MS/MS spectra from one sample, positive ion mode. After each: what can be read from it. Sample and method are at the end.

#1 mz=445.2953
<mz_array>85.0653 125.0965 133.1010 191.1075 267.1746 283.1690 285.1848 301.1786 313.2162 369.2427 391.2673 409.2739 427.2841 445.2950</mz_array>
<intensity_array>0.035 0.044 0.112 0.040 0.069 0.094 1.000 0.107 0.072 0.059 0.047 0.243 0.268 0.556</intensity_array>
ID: Composition C27H41O5+; not identified further. Estimated probability 1.00. Retention time: 365 s.
Peak formulas, by exact mass: 125.0965 = C8H13O+; 133.1010 = C10H13+; 267.1746 = C19H23O+ (C8H18O4 lost); 283.1690 = C19H23O2+ (C8H18O3 lost); 285.1848 = C19H25O2+ (C8H16O3 lost); 301.1786 = C19H25O3+ (C8H16O2 lost); 313.2162 = C21H29O2+ (C6H12O3 lost); 369.2427 = C24H33O3+ (C3H8O2 lost); 409.2739 = C27H37O3+ (2 H2O lost); 427.2841 = C27H39O4+ (H2O lost); 445.2950 = precursor

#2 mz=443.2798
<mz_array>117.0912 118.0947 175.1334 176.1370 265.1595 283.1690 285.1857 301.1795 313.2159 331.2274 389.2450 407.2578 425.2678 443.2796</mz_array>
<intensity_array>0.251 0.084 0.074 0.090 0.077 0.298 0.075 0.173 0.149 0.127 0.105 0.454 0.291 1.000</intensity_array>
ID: Composition C27H39O5+; not identified further. Estimated probability 0.97. Retention time: 370 s.
Peak formulas, by exact mass: 117.0912 = C6H13O2+; 175.1334 = C9H19O3+; 265.1595 = C19H21O+ (C8H18O4 lost); 283.1690 = C19H23O2+ (C8H16O3 lost); 285.1857 = C19H25O2+ (C8H14O3 lost); 301.1795 = C19H25O3+ (C8H14O2 lost); 313.2159 = C21H29O2+ (C6H10O3 lost); 331.2274 = C21H31O3+ (C6H8O2 lost); 407.2578 = C27H35O3+ (2 H2O lost); 425.2678 = C27H37O4+ (H2O lost); 443.2796 = precursor

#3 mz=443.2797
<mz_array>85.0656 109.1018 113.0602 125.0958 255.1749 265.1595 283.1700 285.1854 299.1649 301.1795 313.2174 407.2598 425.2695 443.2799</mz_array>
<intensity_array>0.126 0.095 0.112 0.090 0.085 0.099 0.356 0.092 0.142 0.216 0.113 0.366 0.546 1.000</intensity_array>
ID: Composition C27H39O5+; not identified further. Estimated probability 1.00. Retention time: 365 s.
Peak formulas, by exact mass: 85.0656 = C5H9O+; 109.1018 = C8H13+; 113.0602 = C6H9O2+; 125.0958 = C8H13O+; 255.1749 = C18H23O+ (C9H16O4 lost); 265.1595 = C19H21O+ (C8H18O4 lost); 283.1700 = C19H23O2+ (C8H16O3 lost); 285.1854 = C19H25O2+ (C8H14O3 lost); 299.1649 = C19H23O3+ (C8H16O2 lost); 301.1795 = C19H25O3+ (C8H14O2 lost); 313.2174 = C21H29O2+ (C6H10O3 lost); 407.2598 = C27H35O3+ (2 H2O lost); 425.2695 = C27H37O4+ (H2O lost); 443.2799 = precursor

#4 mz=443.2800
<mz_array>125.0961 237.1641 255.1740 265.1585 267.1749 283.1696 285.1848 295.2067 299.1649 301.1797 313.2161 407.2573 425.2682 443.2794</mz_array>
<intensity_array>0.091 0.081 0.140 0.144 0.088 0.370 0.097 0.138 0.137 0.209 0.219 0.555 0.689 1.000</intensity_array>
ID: Composition C27H39O5+; not identified further. Estimated probability 1.00. Retention time: 364 s.
Peak formulas, by exact mass: 125.0961 = C8H13O+; 237.1641 = C18H21+; 255.1740 = C18H23O+ (C9H16O4 lost); 265.1585 = C19H21O+ (C8H18O4 lost); 267.1749 = C19H23O+ (C8H16O4 lost); 283.1696 = C19H23O2+ (C8H16O3 lost); 285.1848 = C19H25O2+ (C8H14O3 lost); 295.2067 = C21H27O+ (C6H12O4 lost); 299.1649 = C19H23O3+ (C8H16O2 lost); 301.1797 = C19H25O3+ (C8H14O2 lost); 313.2161 = C21H29O2+ (C6H10O3 lost); 407.2573 = C27H35O3+ (2 H2O lost); 425.2682 = C27H37O4+ (H2O lost); 443.2794 = precursor

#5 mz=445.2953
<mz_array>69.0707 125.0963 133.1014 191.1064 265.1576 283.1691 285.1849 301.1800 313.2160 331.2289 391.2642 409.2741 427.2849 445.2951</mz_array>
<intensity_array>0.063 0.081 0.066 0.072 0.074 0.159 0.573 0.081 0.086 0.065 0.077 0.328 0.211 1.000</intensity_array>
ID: Composition C27H41O5+; not identified further. Estimated probability 1.00. Retention time: 365 s.
Peak formulas, by exact mass: 69.0707 = C5H9+; 125.0963 = C8H13O+; 133.1014 = C10H13+; 191.1064 = C12H15O2+; 283.1691 = C19H23O2+ (C8H18O3 lost); 285.1849 = C19H25O2+ (C8H16O3 lost); 301.1800 = C19H25O3+ (C8H16O2 lost); 313.2160 = C21H29O2+ (C6H12O3 lost); 331.2289 = C21H31O3+ (C6H10O2 lost); 391.2642 = C27H35O2+ (3 H2O lost); 409.2741 = C27H37O3+ (2 H2O lost); 427.2849 = C27H39O4+ (H2O lost); 445.2951 = precursor

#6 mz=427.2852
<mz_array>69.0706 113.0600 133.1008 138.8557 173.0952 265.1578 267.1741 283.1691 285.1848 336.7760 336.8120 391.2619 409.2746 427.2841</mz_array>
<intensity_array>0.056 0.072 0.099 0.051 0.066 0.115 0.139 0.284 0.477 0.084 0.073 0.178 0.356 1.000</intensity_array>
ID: Composition C27H39O4+; not identified further. Estimated probability 1.00. Retention time: 365 s.
Peak formulas, by exact mass: 69.0706 = C5H9+; 113.0600 = C6H9O2+; 133.1008 = C10H13+; 265.1578 = C19H21O+ (C8H18O3 lost); 267.1741 = C19H23O+ (C8H16O3 lost); 283.1691 = C19H23O2+ (C8H16O2 lost); 285.1848 = C19H25O2+ (C8H14O2 lost); 391.2619 = C27H35O2+ (2 H2O lost); 409.2746 = C27H37O3+ (H2O lost); 427.2841 = precursor

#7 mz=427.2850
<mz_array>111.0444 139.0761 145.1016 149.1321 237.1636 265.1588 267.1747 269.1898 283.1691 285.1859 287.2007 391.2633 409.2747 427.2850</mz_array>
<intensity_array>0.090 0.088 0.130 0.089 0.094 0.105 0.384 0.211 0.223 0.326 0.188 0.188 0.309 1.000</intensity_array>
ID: Ion formula probably C27H39O4+. Estimated probability 0.73. Retention time: 369 s.
Peak formulas, by exact mass: 111.0444 = C6H7O2+; 139.0761 = C8H11O2+; 145.1016 = C11H13+; 149.1321 = C11H17+; 237.1636 = C18H21+ (C9H18O4 lost); 265.1588 = C19H21O+ (C8H18O3 lost); 267.1747 = C19H23O+ (C8H16O3 lost); 269.1898 = C19H25O+ (C8H14O3 lost); 283.1691 = C19H23O2+ (C8H16O2 lost); 285.1859 = C19H25O2+ (C8H14O2 lost); 287.2007 = C19H27O2+ (C8H12O2 lost); 391.2633 = C27H35O2+ (2 H2O lost); 409.2747 = C27H37O3+ (H2O lost); 427.2850 = precursor

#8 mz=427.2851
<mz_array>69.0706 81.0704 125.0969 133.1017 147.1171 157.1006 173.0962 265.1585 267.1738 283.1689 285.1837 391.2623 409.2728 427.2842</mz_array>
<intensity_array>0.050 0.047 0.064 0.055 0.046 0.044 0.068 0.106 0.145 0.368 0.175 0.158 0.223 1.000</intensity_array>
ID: Composition C27H39O4+; not identified further. Estimated probability 1.00. Retention time: 364 s.
Peak formulas, by exact mass: 69.0706 = C5H9+; 81.0704 = C6H9+; 125.0969 = C8H13O+; 133.1017 = C10H13+; 147.1171 = C11H15+; 157.1006 = C12H13+; 173.0962 = C12H13O+; 265.1585 = C19H21O+ (C8H18O3 lost); 267.1738 = C19H23O+ (C8H16O3 lost); 283.1689 = C19H23O2+ (C8H16O2 lost); 285.1837 = C19H25O2+ (C8H14O2 lost); 391.2623 = C27H35O2+ (2 H2O lost); 409.2728 = C27H37O3+ (H2O lost); 427.2842 = precursor

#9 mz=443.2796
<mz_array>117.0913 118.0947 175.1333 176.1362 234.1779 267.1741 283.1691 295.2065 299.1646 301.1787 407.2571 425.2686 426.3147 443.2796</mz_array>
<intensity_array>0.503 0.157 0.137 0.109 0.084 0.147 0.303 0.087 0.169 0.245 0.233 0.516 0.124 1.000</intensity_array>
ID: Composition C27H39O5+; not identified further. Estimated probability 0.97. Retention time: 371 s.
Peak formulas, by exact mass: 117.0913 = C6H13O2+; 175.1333 = C9H19O3+; 267.1741 = C19H23O+ (C8H16O4 lost); 283.1691 = C19H23O2+ (C8H16O3 lost); 295.2065 = C21H27O+ (C6H12O4 lost); 299.1646 = C19H23O3+ (C8H16O2 lost); 301.1787 = C19H25O3+ (C8H14O2 lost); 407.2571 = C27H35O3+ (2 H2O lost); 425.2686 = C27H37O4+ (H2O lost); 443.2796 = precursor

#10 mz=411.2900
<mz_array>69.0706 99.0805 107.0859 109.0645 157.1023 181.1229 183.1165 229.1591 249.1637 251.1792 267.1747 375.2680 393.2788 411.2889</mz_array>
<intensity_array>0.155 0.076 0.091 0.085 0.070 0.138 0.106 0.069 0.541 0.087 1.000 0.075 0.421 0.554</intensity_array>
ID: Composition C27H39O3+; not identified further. Estimated probability 1.00. Retention time: 367 s.
Peak formulas, by exact mass: 69.0706 = C5H9+; 99.0805 = C6H11O+; 107.0859 = C8H11+; 109.0645 = C7H9O+; 181.1229 = C11H17O2+; 183.1165 = C14H15+; 229.1591 = C16H21O+ (C11H18O2 lost); 249.1637 = C19H21+ (C8H18O3 lost); 251.1792 = C19H23+ (C8H16O3 lost); 267.1747 = C19H23O+ (C8H16O2 lost); 375.2680 = C27H35O+ (2 H2O lost); 393.2788 = C27H37O2+ (H2O lost); 411.2889 = precursor

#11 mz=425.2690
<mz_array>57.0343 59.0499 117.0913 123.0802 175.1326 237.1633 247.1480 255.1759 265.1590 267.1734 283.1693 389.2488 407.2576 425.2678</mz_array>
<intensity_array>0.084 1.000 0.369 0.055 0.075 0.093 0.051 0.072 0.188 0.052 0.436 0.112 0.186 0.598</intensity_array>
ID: Ion formula probably C27H37O4+. Estimated probability 0.82. Retention time: 370 s.
Peak formulas, by exact mass: 57.0343 = C3H5O+; 59.0499 = C3H7O+; 117.0913 = C6H13O2+; 123.0802 = C8H11O+; 175.1326 = C9H19O3+; 237.1633 = C18H21+ (C9H16O4 lost); 247.1480 = C19H19+ (C8H18O4 lost); 255.1759 = C18H23O+ (C9H14O3 lost); 265.1590 = C19H21O+ (C8H16O3 lost); 267.1734 = C19H23O+ (C8H14O3 lost); 283.1693 = C19H23O2+ (C8H14O2 lost); 389.2488 = C27H33O2+ (2 H2O lost); 407.2576 = C27H35O3+ (H2O lost); 425.2678 = precursor

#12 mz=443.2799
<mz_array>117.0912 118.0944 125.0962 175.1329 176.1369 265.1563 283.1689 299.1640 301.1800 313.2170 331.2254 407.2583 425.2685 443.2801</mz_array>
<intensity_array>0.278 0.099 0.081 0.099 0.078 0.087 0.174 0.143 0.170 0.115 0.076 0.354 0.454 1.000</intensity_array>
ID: Composition C27H39O5+; not identified further. Estimated probability 0.97. Retention time: 369 s.
Peak formulas, by exact mass: 117.0912 = C6H13O2+; 125.0962 = C8H13O+; 175.1329 = C9H19O3+; 283.1689 = C19H23O2+ (C8H16O3 lost); 299.1640 = C19H23O3+ (C8H16O2 lost); 301.1800 = C19H25O3+ (C8H14O2 lost); 313.2170 = C21H29O2+ (C6H10O3 lost); 331.2254 = C21H31O3+ (C6H8O2 lost); 407.2583 = C27H35O3+ (2 H2O lost); 425.2685 = C27H37O4+ (H2O lost); 443.2801 = precursor

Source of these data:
Organism or sample type: Beaucarnea recurvata
MS platform: Orbitrap Fusion
Setting: botanical garden, adult live plants
Material: leaf
Dataset: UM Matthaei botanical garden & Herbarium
Tags: Plant peptides
